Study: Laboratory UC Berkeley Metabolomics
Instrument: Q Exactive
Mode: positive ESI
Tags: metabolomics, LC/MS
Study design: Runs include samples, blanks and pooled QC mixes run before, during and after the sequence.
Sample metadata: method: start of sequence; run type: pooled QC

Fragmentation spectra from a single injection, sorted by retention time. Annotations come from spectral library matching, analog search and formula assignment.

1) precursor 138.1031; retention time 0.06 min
138.1030	999	C7H12N3+ (precursor)
122.0966	54
122.0715	53	C6H8N3+ (loss of CH4)
121.0763	34	C7H9N2+ (loss of NH3)
112.0871	26	C5H10N3+ (loss of C2H2)
111.9685	33
111.0918	119	C6H11N2+ (loss of HCN)
110.0715	103	C5H8N3+ (loss of C2H4)
99.0917	25	C5H11N2+ (loss of C2HN)
97.0761	102	C5H9N2+ (loss of C2H3N)
95.0604	37	C5H7N2+ (loss of C2H5N)
83.0605	155	C4H7N2+ (loss of C3H5N)
82.0653	34	C5H8N+ (loss of C2H4N2)
71.0607	68	C3H7N2+ (loss of C4H5N)
70.0655	37	C4H8N+ (loss of C3H4N2)
69.0451	27	C3H5N2+ (loss of C4H7N)
58.0656	36	C3H8N+ (loss of C4H4N2)
56.0500	62	C3H6N+ (loss of C4H6N2)
Result: Composition C7H12N3+; not identified further. May be an in-source fragment. Estimated probability 0.96.

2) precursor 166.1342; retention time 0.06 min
166.1340	999	C9H16N3+ (precursor)
150.1028	88	C8H12N3+ (loss of CH4)
140.1186	74	C7H14N3+ (loss of C2H2)
139.1234	53	C8H15N2+ (loss of HCN)
138.1030	88	C7H12N3+ (loss of C2H4)
136.0873	51	C7H10N3+ (loss of C2H6)
125.1076	45	C7H13N2+ (loss of C2H3N)
124.0872	48	C6H10N3+ (loss of C3H6)
123.0919	69	C7H11N2+ (loss of C2H5N)
111.0918	101	C6H11N2+ (loss of C3H5N)
109.0762	82	C6H9N2+ (loss of C3H7N)
97.0761	119	C5H9N2+ (loss of C4H7N)
85.0761	55	C4H9N2+ (loss of C5H7N)
84.9598	117
83.0605	64	C4H7N2+ (loss of C5H9N)
70.0654	44	C4H8N+ (loss of C5H8N2)
58.0656	42	C3H8N+ (loss of C6H8N2)
56.0500	63	C3H6N+ (loss of C6H10N2)
Result: Composition C9H16N3+; not identified further. Estimated probability 0.98.

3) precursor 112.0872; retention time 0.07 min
112.0871	999	C5H10N3+ (precursor)
96.0808	63
95.0604	72	C5H7N2+ (loss of NH3)
90.9477	22
86.0601	33
85.0761	69	C4H9N2+ (loss of HCN)
84.0809	54
84.0558	24	C3H6N3+ (loss of C2H4)
83.0605	25	C4H7N2+ (loss of CH3N)
82.0653	20
72.9374	69
72.0811	35	C4H10N+ (loss of CN2)
71.0607	196	C3H7N2+ (loss of C2H3N)
70.0655	46	C4H8N+ (loss of CH2N2)
68.0498	35	C4H6N+ (loss of CH4N2)
58.0656	90	C3H8N+ (loss of C2H2N2)
57.0452	30	C2H5N2+ (loss of C3H5N)
56.0500	84	C3H6N+ (loss of C2H4N2)
Result: Composition C5H10N3+; not identified further. Estimated probability 1.00.

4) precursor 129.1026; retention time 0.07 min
129.1025	999	C6H13N2O+ (precursor)
112.0758	84	C6H10NO+ (loss of NH3)
111.0918	219	C6H11N2+ (loss of H2O)
102.0914	82	C5H12NO+ (loss of HCN)
89.0710	252	C3H9N2O+ (loss of C3H4)
88.0758	133	C4H10NO+ (loss of C2H3N)
87.0918	75	C4H11N2+ (loss of C2H2O)
87.0041	97
86.0965	73	C5H12N+ (loss of HNCO)
86.0601	76	C4H8NO+ (loss of C2H5N)
85.0761	85	C4H9N2+ (loss of C2H4O)
84.0809	107	C5H10N+ (loss of CH3NO)
73.0763	154	C3H9N2+ (loss of C3H4O)
72.0811	147	C4H10N+ (loss of C2H3NO)
70.0654	180	C4H8N+ (loss of C2H5NO)
59.0608	177	C2H7N2+ (loss of C4H6O)
58.0656	181	C3H8N+ (loss of C3H5NO)
56.0500	326	C3H6N+ (loss of C3H7NO)
Result: Composition C6H13N2O+; not identified further. Estimated probability 0.99.

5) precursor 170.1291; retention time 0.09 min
170.1290	999	C8H16N3O+ (precursor)
153.1388	153
153.1024	182	C8H13N2O+ (loss of NH3)
152.1185	114	C8H14N3+ (loss of H2O)
125.1076	169	C7H13N2+ (loss of CH3NO)
111.0919	230	C6H11N2+ (loss of C2H5NO)
100.1121	179	C6H14N+ (loss of C2H2N2O)
100.0758	133	C5H10NO+ (loss of C3H6N2)
99.0918	137	C5H11N2+ (loss of C3H5NO)
97.0761	221	C5H9N2+ (loss of C3H7NO)
85.0761	151	C4H9N2+ (loss of C4H7NO)
84.0809	123	C5H10N+ (loss of C3H6N2O)
83.0605	122	C4H7N2+ (loss of C4H9NO)
73.0763	144	C3H9N2+ (loss of C5H7NO)
72.0811	168	C4H10N+ (loss of C4H6N2O)
70.0654	154	C4H8N+ (loss of C4H8N2O)
58.0656	154	C3H8N+ (loss of C5H8N2O)
56.0500	227	C3H6N+ (loss of C5H10N2O)
Result: Composition C8H16N3O+; not identified further. Estimated probability 0.97.

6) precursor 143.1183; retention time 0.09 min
143.1182	999	C7H15N2O+ (precursor)
127.0869	86	C6H11N2O+ (loss of CH4)
125.1076	153	C7H13N2+ (loss of H2O)
100.1121	124	C6H14N+ (loss of HNCO)
100.0758	69	C5H10NO+ (loss of C2H5N)
99.0917	65	C5H11N2+ (loss of C2H4O)
98.0965	100	C6H12N+ (loss of CH3NO)
86.0965	68	C5H12N+ (loss of C2H3NO)
86.0601	107	C4H8NO+ (loss of C3H7N)
85.0761	91	C4H9N2+ (loss of C3H6O)
84.9598	121
84.0809	75	C5H10N+ (loss of C2H5NO)
73.0763	154	C3H9N2+ (loss of C4H6O)
72.0811	205	C4H10N+ (loss of C3H5NO)
70.0654	118	C4H8N+ (loss of C3H7NO)
59.0608	90	C2H7N2+ (loss of C5H8O)
58.0656	107	C3H8N+ (loss of C4H7NO)
56.0500	178	C3H6N+ (loss of C4H9NO)
Result: Best ion formula, uncertain: C7H15N2O+. Estimated probability 0.79.

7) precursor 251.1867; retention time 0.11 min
251.1864	999	C13H23N4O+ (precursor)
225.1708	140	C11H21N4O+ (loss of C2H2)
224.1760	183	C12H22N3O+ (loss of HCN)
152.1184	150	C8H14N3+ (loss of C5H9NO)
139.1233	131	C8H15N2+ (loss of C5H8N2O)
138.1030	155	C7H12N3+ (loss of C6H11NO)
125.1077	146	C7H13N2+ (loss of C6H10N2O)
124.0873	152	C6H10N3+ (loss of C7H13NO)
123.0919	154	C7H11N2+ (loss of C6H12N2O)
112.0871	143	C5H10N3+ (loss of C8H13NO)
111.0919	250	C6H11N2+ (loss of C7H12N2O)
109.0762	159	C6H9N2+ (loss of C7H14N2O)
97.0761	289	C5H9N2+ (loss of C8H14N2O)
85.0762	134	C4H9N2+ (loss of C9H14N2O)
83.0605	193	C4H7N2+ (loss of C9H16N2O)
73.0763	158	C3H9N2+ (loss of C10H14N2O)
58.0656	150	C3H8N+ (loss of C10H15N3O)
56.0500	183	C3H6N+ (loss of C10H17N3O)
Result: Composition C13H23N4O+; not identified further. Another ion of the same compound would help confirm this. Estimated probability 0.93.

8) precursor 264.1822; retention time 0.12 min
264.1813	999	C13H22N5O+ (precursor)
238.1918	236
237.1706	256	C12H21N4O+ (loss of HCN)
152.1184	187	C8H14N3+ (loss of C5H8N2O)
138.1030	267	C7H12N3+ (loss of C6H10N2O)
137.1076	224	C8H13N2+ (loss of C5H9N3O)
125.1076	247	C7H13N2+ (loss of C6H9N3O)
124.0872	267	C6H10N3+ (loss of C7H12N2O)
123.0918	270	C7H11N2+ (loss of C6H11N3O)
112.0870	216	C5H10N3+ (loss of C8H12N2O)
111.0918	323	C6H11N2+ (loss of C7H11N3O)
109.0761	196	C6H9N2+ (loss of C7H13N3O)
97.0761	408	C5H9N2+ (loss of C8H13N3O)
83.0605	232	C4H7N2+ (loss of C9H15N3O)
73.0763	327	C3H9N2+ (loss of C10H13N3O)
70.0655	177	C4H8N+ (loss of C9H14N4O)
58.0656	209	C3H8N+
56.0500	311	C3H6N+
Result: Precursor ion composition C13H22N5O+; no structure assigned.

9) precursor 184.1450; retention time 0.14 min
184.1449	999	C9H18N3O+ (precursor)
167.1181	148	C9H15N2O+ (loss of NH3)
139.1234	122	C8H15N2+ (loss of CH3NO)
127.0869	111	C6H11N2O+ (loss of C3H7N)
125.1076	157	C7H13N2+ (loss of C2H5NO)
117.9799	137
114.9565	123
114.0916	120	C6H12NO+ (loss of C3H6N2)
113.9639	155
111.0919	149	C6H11N2+ (loss of C3H7NO)
100.1121	141	C6H14N+ (loss of C3H4N2O)
97.0761	165	C5H9N2+ (loss of C4H9NO)
85.0761	146	C4H9N2+ (loss of C5H9NO)
73.0763	110	C3H9N2+ (loss of C6H9NO)
72.0811	163	C4H10N+ (loss of C5H8N2O)
70.0654	126	C4H8N+ (loss of C5H10N2O)
58.0656	124	C3H8N+ (loss of C6H10N2O)
56.0500	194	C3H6N+ (loss of C6H12N2O)
Result: Best ion formula, uncertain: C9H18N3O+. Another ion of the same compound would help confirm this. Estimated probability 0.56.

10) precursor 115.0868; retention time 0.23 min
115.0867	999	C5H11N2O+ (precursor)
98.0965	250
98.0601	113	C5H8NO+ (loss of NH3)
97.0761	349	C5H9N2+ (loss of H2O)
93.0367	67
88.0757	209	C4H10NO+ (loss of HCN)
85.0761	75	C4H9N2+ (loss of CH2O)
84.0809	66
74.0603	186	C3H8NO+ (loss of C2H3N)
73.0763	178	C3H9N2+ (loss of C2H2O)
72.0810	223	C4H10N+ (loss of HNCO)
71.0606	89	C3H7N2+ (loss of C2H4O)
70.0654	322	C4H8N+ (loss of CH3NO)
69.0702	138
60.0448	85	C2H6NO+ (loss of C3H5N)
59.0608	202	C2H7N2+ (loss of C3H4O)
58.0656	144	C3H8N+ (loss of C2H3NO)
56.0499	633	C3H6N+ (loss of C2H5NO)
Result: Composition C5H11N2O+; not identified further. Estimated probability 1.00.

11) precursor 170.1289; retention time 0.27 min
170.1289	999	C8H16N3O+ (precursor)
153.1387	137
153.1023	165	C8H13N2O+ (loss of NH3)
148.9771	118
125.1075	139	C7H13N2+ (loss of CH3NO)
125.0712	124	C6H9N2O+ (loss of C2H7N)
111.0918	218	C6H11N2+ (loss of C2H5NO)
100.1121	176	C6H14N+ (loss of C2H2N2O)
100.0757	115	C5H10NO+ (loss of C3H6N2)
99.0917	117	C5H11N2+ (loss of C3H5NO)
97.0761	184	C5H9N2+ (loss of C3H7NO)
85.0761	121	C4H9N2+ (loss of C4H7NO)
84.0809	113	C5H10N+ (loss of C3H6N2O)
83.0605	112	C4H7N2+ (loss of C4H9NO)
72.0810	165	C4H10N+ (loss of C4H6N2O)
70.0654	139	C4H8N+ (loss of C4H8N2O)
58.0656	126	C3H8N+ (loss of C5H8N2O)
56.0499	164	C3H6N+ (loss of C5H10N2O)
Result: Composition C8H16N3O+; not identified further. Estimated probability 0.97.

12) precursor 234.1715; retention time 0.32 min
234.1707	999	C12H20N5+ (precursor)
217.1451	178	C12H17N4+ (loss of NH3)
208.1809	186
207.1607	461	C11H19N4+ (loss of HCN)
165.1139	145	C8H13N4+ (loss of C4H7N)
164.1186	216	C9H14N3+ (loss of C3H6N2)
152.1182	174	C8H14N3+ (loss of C4H6N2)
150.1028	178	C8H12N3+ (loss of C4H8N2)
138.1029	357	C7H12N3+ (loss of C5H8N2)
137.1078	142	C8H13N2+ (loss of C4H7N3)
136.0875	196	C7H10N3+ (loss of C5H10N2)
125.1076	161	C7H13N2+ (loss of C5H7N3)
124.0872	440	C6H10N3+ (loss of C6H10N2)
123.0920	220	C7H11N2+ (loss of C5H9N3)
112.0871	495	C5H10N3+ (loss of C7H10N2)
111.0919	230	C6H11N2+ (loss of C6H9N3)
97.0762	273	C5H9N2+ (loss of C7H11N3)
83.0605	238	C4H7N2+ (loss of C8H13N3)
Result: Level 4: C12H20N5+.

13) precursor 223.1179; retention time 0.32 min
200.9731	79
196.1813	91
196.1451	94
155.9749	90
152.1184	102
141.9590	78
138.1029	103
133.0862	95	C6H13O3+ (loss of C3H6O3)
126.1029	77
125.1076	88
111.0918	107
97.0761	122
89.0598	250	C4H9O2+ (loss of C5H10O4)
85.0761	77
83.0605	88
73.0763	79
73.0287	999	C3H5O2+ (loss of C6H14O4)
56.0500	76
Result: Composition C9H19O6+; not identified further. Estimated probability 0.95.

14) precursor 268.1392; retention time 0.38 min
242.1862	38
239.1500	40
223.1178	97	C9H19O6+ (loss of CH3NO)
195.1232	326	C8H19O5+ (loss of C2H3NO2)
177.1122	39
133.0863	117	C6H13O3+ (loss of C4H9NO4)
97.0761	70
89.0598	238	C4H9O2+ (loss of C6H13NO5)
87.0442	40
83.0606	42
74.0967	66
74.0321	47
73.0763	52
73.0287	999	C3H5O2+ (loss of C7H17NO5)
72.0811	43
70.0654	40
58.0657	44
56.0500	53
Result: C10H22NO7+; most likely C10H18O7 as [M+NH4]+. No structure assigned. Class: Carboxylic acids and derivatives. Estimated probability 0.91.
Chance of each structure for C10H18O7 [M+NH4]+: 2-[2-[2-(2-formyloxyethoxy)ethoxy]ethoxy]ethyl formate, O=COCCOCCOCCOCCOC=O: 0.39; O=CC(=O)OCCOCCOCCOCCO (in silico): 0.06; none of these: 0.55

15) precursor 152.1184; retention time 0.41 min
152.1184	999	C8H14N3+ (precursor)
136.0873	67	C7H10N3+ (loss of CH4)
126.1028	51	C6H12N3+ (loss of C2H2)
125.1076	44	C7H13N2+ (loss of HCN)
124.0872	74	C6H10N3+ (loss of C2H4)
122.0715	28	C6H8N3+ (loss of C2H6)
111.0918	52	C6H11N2+ (loss of C2H3N)
109.0762	38	C6H9N2+ (loss of C2H5N)
97.0761	99	C5H9N2+ (loss of C3H5N)
95.0604	46	C5H7N2+ (loss of C3H7N)
89.0597	90
85.0761	49	C4H9N2+ (loss of C4H5N)
83.0605	63	C4H7N2+ (loss of C4H7N)
73.0287	72
72.0810	26	C4H10N+ (loss of C4H4N2)
71.0607	42	C3H7N2+ (loss of C5H7N)
58.0656	27	C3H8N+ (loss of C5H6N2)
56.0500	41	C3H6N+ (loss of C5H8N2)
Result: Composition C8H14N3+; not identified further. Estimated probability 0.99.

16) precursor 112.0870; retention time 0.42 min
112.0871	999	C5H10N3+ (precursor)
96.0808	47
95.0604	70	C5H7N2+ (loss of NH3)
90.9477	24
86.0602	20
85.0761	65	C4H9N2+ (loss of HCN)
84.0809	26
83.0605	22	C4H7N2+ (loss of CH3N)
72.9374	67
72.0811	35	C4H10N+ (loss of CN2)
71.0607	173	C3H7N2+ (loss of C2H3N)
70.0655	43	C4H8N+ (loss of CH2N2)
68.0498	43	C4H6N+ (loss of CH4N2)
67.0546	22
59.0608	22	C2H7N2+ (loss of C3H3N)
58.0656	74	C3H8N+ (loss of C2H2N2)
57.0452	37	C2H5N2+ (loss of C3H5N)
56.0500	68	C3H6N+ (loss of C2H4N2)
Result: Composition C5H10N3+; not identified further. Estimated probability 1.00.

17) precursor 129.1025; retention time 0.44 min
129.1025	999	C6H13N2O+ (precursor)
113.9639	117
113.0710	83	C5H9N2O+ (loss of CH4)
112.0758	72	C6H10NO+ (loss of NH3)
111.0918	176	C6H11N2+ (loss of H2O)
102.0915	72	C5H12NO+ (loss of HCN)
89.0710	218	C3H9N2O+ (loss of C3H4)
88.0757	137	C4H10NO+ (loss of C2H3N)
87.0041	203
86.0601	91	C4H8NO+ (loss of C2H5N)
85.0761	77	C4H9N2+ (loss of C2H4O)
84.0809	90	C5H10N+ (loss of CH3NO)
73.0763	103	C3H9N2+ (loss of C3H4O)
72.0811	142	C4H10N+ (loss of C2H3NO)
70.0654	158	C4H8N+ (loss of C2H5NO)
59.0608	142	C2H7N2+ (loss of C4H6O)
58.0656	190	C3H8N+ (loss of C3H5NO)
56.0500	278	C3H6N+ (loss of C3H7NO)
Result: Composition C6H13N2O+; not identified further. Estimated probability 0.99.

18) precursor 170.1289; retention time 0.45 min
170.1290	999	C8H16N3O+ (precursor)
153.1024	154	C8H13N2O+ (loss of NH3)
148.9772	182
143.1182	112	C7H15N2O+ (loss of HCN)
130.9668	164
125.1077	142	C7H13N2+ (loss of CH3NO)
125.0713	153	C6H9N2O+ (loss of C2H7N)
111.0919	209	C6H11N2+ (loss of C2H5NO)
100.1122	216	C6H14N+ (loss of C2H2N2O)
100.0758	124	C5H10NO+ (loss of C3H6N2)
99.0918	133	C5H11N2+ (loss of C3H5NO)
97.0762	185	C5H9N2+ (loss of C3H7NO)
85.0761	122	C4H9N2+ (loss of C4H7NO)
73.0763	115	C3H9N2+ (loss of C5H7NO)
72.0811	170	C4H10N+ (loss of C4H6N2O)
70.0655	161	C4H8N+ (loss of C4H8N2O)
58.0656	124	C3H8N+ (loss of C5H8N2O)
56.0500	179	C3H6N+ (loss of C5H10N2O)
Result: Composition C8H16N3O+; not identified further. Estimated probability 0.97.

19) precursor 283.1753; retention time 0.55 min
283.1759	102	C12H27O7+ (precursor)
267.1445	79
240.1521	37
239.1490	741	C10H23O6+ (loss of C2H4O)
195.1232	41	C8H19O5+ (loss of C4H8O2)
177.1127	79	C8H17O4+ (loss of C4H10O3)
151.0966	55	C6H15O4+ (loss of C6H12O3)
133.0863	632	C6H13O3+ (loss of C6H14O4)
109.0763	35
90.0631	39
89.0598	999	C4H9O2+ (loss of C8H18O5)
87.0442	125	C4H7O2+ (loss of C8H20O5)
85.0761	33
83.0605	33
73.0764	34
73.0287	380
72.0811	34
56.0500	35
Result: [M+H]+ of C12H26O7. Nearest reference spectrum Hexaethylene glycol, OCCOCCOCCOCCOCCOCCO; the fit is partial, so an isomer is as likely.

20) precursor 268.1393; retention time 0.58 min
251.1488	26
242.1867	29
223.1178	63	C9H19O6+ (loss of CH3NO)
205.1070	30
195.1233	268	C8H19O5+ (loss of C2H3NO2)
168.1129	29
133.0863	79	C6H13O3+ (loss of C4H9NO4)
111.0920	44
103.0755	36
97.0761	46
90.9767	42
89.0598	240	C4H9O2+ (loss of C6H13NO5)
87.0442	27
74.0967	31
73.0764	38
73.0287	999	C3H5O2+ (loss of C7H17NO5)
58.0656	40
56.0500	45
Result: C10H22NO7+; most likely C10H18O7 as [M+NH4]+. No structure assigned. Class: Carboxylic acids and derivatives. Estimated probability 0.92.
Chance of each structure for C10H18O7 [M+NH4]+: 2-[2-[2-(2-formyloxyethoxy)ethoxy]ethoxy]ethyl formate, O=COCCOCCOCCOCCOC=O: 0.39; O=CC(=O)OCCOCCOCCOCCO (in silico): 0.06; none of these: 0.55

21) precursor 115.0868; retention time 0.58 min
115.0868	999	C5H11N2O+ (precursor)
98.0965	254
98.0601	99	C5H8NO+ (loss of NH3)
97.0761	329	C5H9N2+ (loss of H2O)
93.0367	137
88.0757	211	C4H10NO+ (loss of HCN)
85.0762	78	C4H9N2+ (loss of CH2O)
75.0263	88
74.0603	167	C3H8NO+ (loss of C2H3N)
73.0763	129	C3H9N2+ (loss of C2H2O)
72.0810	182	C4H10N+ (loss of HNCO)
71.0607	94	C3H7N2+ (loss of C2H4O)
71.0494	70	C4H7O+ (loss of CH4N2)
70.0654	283	C4H8N+ (loss of CH3NO)
69.0702	152
59.0608	165	C2H7N2+ (loss of C3H4O)
58.0656	124	C3H8N+ (loss of C2H3NO)
56.0500	524	C3H6N+ (loss of C2H5NO)
Result: Composition C5H11N2O+; not identified further. Estimated probability 1.00.

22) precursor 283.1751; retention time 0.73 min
283.1759	113	C12H27O7+ (precursor)
267.1443	35
239.1490	543	C10H23O6+ (loss of C2H4O)
195.1236	35	C8H19O5+ (loss of C4H8O2)
177.1126	71	C8H17O4+ (loss of C4H10O3)
153.1022	27
151.0969	36	C6H15O4+ (loss of C6H12O3)
134.0894	43
133.0863	591	C6H13O3+ (loss of C6H14O4)
131.0703	35
131.0347	29
100.0758	35
89.0598	999	C4H9O2+ (loss of C8H18O5)
87.0442	85	C4H7O2+ (loss of C8H20O5)
80.9481	47
73.0764	28
73.0287	396
70.0655	29
Result: [M+H]+ of C12H26O7. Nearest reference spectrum Hexaethylene glycol, OCCOCCOCCOCCOCCOCCO; the fit is partial, so an isomer is as likely.

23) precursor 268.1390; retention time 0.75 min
239.1491	27
223.1176	113	C9H19O6+ (loss of CH3NO)
195.1232	301	C8H19O5+ (loss of C2H3NO2)
168.1130	25
165.1025	24
151.0969	30
133.0863	124	C6H13O3+ (loss of C4H9NO4)
127.0872	27
103.0754	35
101.0597	34
97.0761	34
89.0598	260	C4H9O2+ (loss of C6H13NO5)
87.0442	44	C4H7O2+ (loss of C6H15NO5)
74.0967	49
74.0320	27
73.0764	30
73.0287	999	C3H5O2+ (loss of C7H17NO5)
56.0500	39
Result: C10H22NO7+; most likely C10H18O7 as [M+NH4]+. No structure assigned. Class: Carboxylic acids and derivatives. Estimated probability 0.93.
Chance of each structure for C10H18O7 [M+NH4]+: 2-[2-[2-(2-formyloxyethoxy)ethoxy]ethoxy]ethyl formate, O=COCCOCCOCCOCCOC=O: 0.39; O=CC(=O)OCCOCCOCCOCCO (in silico): 0.06; none of these: 0.55

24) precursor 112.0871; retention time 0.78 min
112.0871	999	C5H10N3+ (precursor)
97.0762	20
96.0808	48
95.0604	80	C5H7N2+ (loss of NH3)
90.9478	33
85.0761	73	C4H9N2+ (loss of HCN)
84.0810	28
83.0605	25	C4H7N2+ (loss of CH3N)
72.9374	97
72.0811	43	C4H10N+ (loss of CN2)
71.0607	183	C3H7N2+ (loss of C2H3N)
70.0655	52	C4H8N+ (loss of CH2N2)
68.0498	49	C4H6N+ (loss of CH4N2)
67.0546	24
59.0608	25	C2H7N2+ (loss of C3H3N)
58.0656	77	C3H8N+ (loss of C2H2N2)
57.0452	34	C2H5N2+ (loss of C3H5N)
56.0500	66	C3H6N+ (loss of C2H4N2)
Result: Composition C5H10N3+; not identified further. Estimated probability 1.00.

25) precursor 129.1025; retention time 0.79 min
129.1025	999	C6H13N2O+ (precursor)
113.9639	90
113.0711	85	C5H9N2O+ (loss of CH4)
112.0759	76	C6H10NO+ (loss of NH3)
111.0919	193	C6H11N2+ (loss of H2O)
102.0915	89	C5H12NO+ (loss of HCN)
89.0710	203	C3H9N2O+ (loss of C3H4)
88.0758	128	C4H10NO+ (loss of C2H3N)
87.0041	134
85.0762	75	C4H9N2+ (loss of C2H4O)
84.0809	102	C5H10N+ (loss of CH3NO)
73.0763	97	C3H9N2+ (loss of C3H4O)
72.0811	158	C4H10N+ (loss of C2H3NO)
71.0607	75	C3H7N2+ (loss of C3H6O)
70.0655	136	C4H8N+ (loss of C2H5NO)
59.0609	109	C2H7N2+ (loss of C4H6O)
58.0656	196	C3H8N+ (loss of C3H5NO)
56.0500	230	C3H6N+ (loss of C3H7NO)
Result: Composition C6H13N2O+; not identified further. Estimated probability 0.99.

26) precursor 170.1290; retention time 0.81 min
170.1290	999	C8H16N3O+ (precursor)
153.1389	110
153.1024	183	C8H13N2O+ (loss of NH3)
148.9772	111
143.1181	158	C7H15N2O+ (loss of HCN)
130.9668	121
125.1076	145	C7H13N2+ (loss of CH3NO)
125.0712	182	C6H9N2O+ (loss of C2H7N)
111.0919	180	C6H11N2+ (loss of C2H5NO)
100.1122	280	C6H14N+ (loss of C2H2N2O)
100.0758	132	C5H10NO+ (loss of C3H6N2)
99.0917	118	C5H11N2+ (loss of C3H5NO)
97.0761	168	C5H9N2+ (loss of C3H7NO)
84.0809	118	C5H10N+ (loss of C3H6N2O)
72.0811	206	C4H10N+ (loss of C4H6N2O)
70.0654	125	C4H8N+ (loss of C4H8N2O)
58.0656	125	C3H8N+ (loss of C5H8N2O)
56.0500	158	C3H6N+ (loss of C5H10N2O)
Result: Composition C8H16N3O+; not identified further. Estimated probability 0.97.

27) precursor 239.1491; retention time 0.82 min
239.1499	114	C10H23O6+ (precursor)
223.1179	89	C9H19O6+ (loss of CH4)
212.1764	33
196.1265	36
195.1233	539	C8H19O5+ (loss of C2H4O)
177.1124	71	C8H17O4+ (loss of C2H6O2)
168.1133	33
167.1546	27
151.0967	62	C6H15O4+ (loss of C4H8O2)
134.0897	30
133.0863	439	C6H13O3+ (loss of C4H10O3)
107.0705	38
100.1122	91
90.0631	30
89.0598	999	C4H9O2+ (loss of C6H14O4)
87.0441	38
83.0605	26
73.0287	470	C3H5O2+ (loss of C7H18O4)
Result: Composition C10H23O6+; not identified further. Class: Organooxygen compounds. May be an in-source fragment. Estimated probability 1.00.

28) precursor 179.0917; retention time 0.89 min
154.1341	47
152.1184	106
139.9637	44
138.1031	38
136.0872	37
125.1076	39
124.0872	70
123.0919	45
111.9685	209
111.0919	85
110.0715	84
109.0762	46
97.0762	82
95.0604	36
89.0598	120	C4H9O2+ (loss of C3H6O3)
83.0605	55
73.0287	999	C3H5O2+ (loss of C4H10O3)
58.0656	45
Result: C7H15O5+; most likely C7H14O5 as [M+H]+. No structure assigned. Estimated probability 0.96.
Chance of each structure for C7H14O5 [M+H]+: 2-[2-(2-hydroxyethoxy)ethoxy]ethyl formate, O=COCCOCCOCCO: 0.41; none of these: 0.59

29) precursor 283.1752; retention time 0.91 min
283.1763	77	C12H27O7+ (precursor)
267.1441	41
265.1664	30
239.1490	609	C10H23O6+ (loss of C2H4O)
177.1123	118	C8H17O4+ (loss of C4H10O3)
167.1177	30
151.0966	49	C6H15O4+ (loss of C6H12O3)
134.0898	42
133.0862	634	C6H13O3+ (loss of C6H14O4)
131.0705	37
127.0868	38
115.0869	31
89.0597	999	C4H9O2+ (loss of C8H18O5)
87.0441	143	C4H7O2+ (loss of C8H20O5)
80.9481	44
73.0764	29
73.0287	408
71.9823	34
Result: Level 3: C12H26O7 | [M+H]+ | Hexaethylene glycol or isomer | OCCOCCOCCOCCOCCOCCO
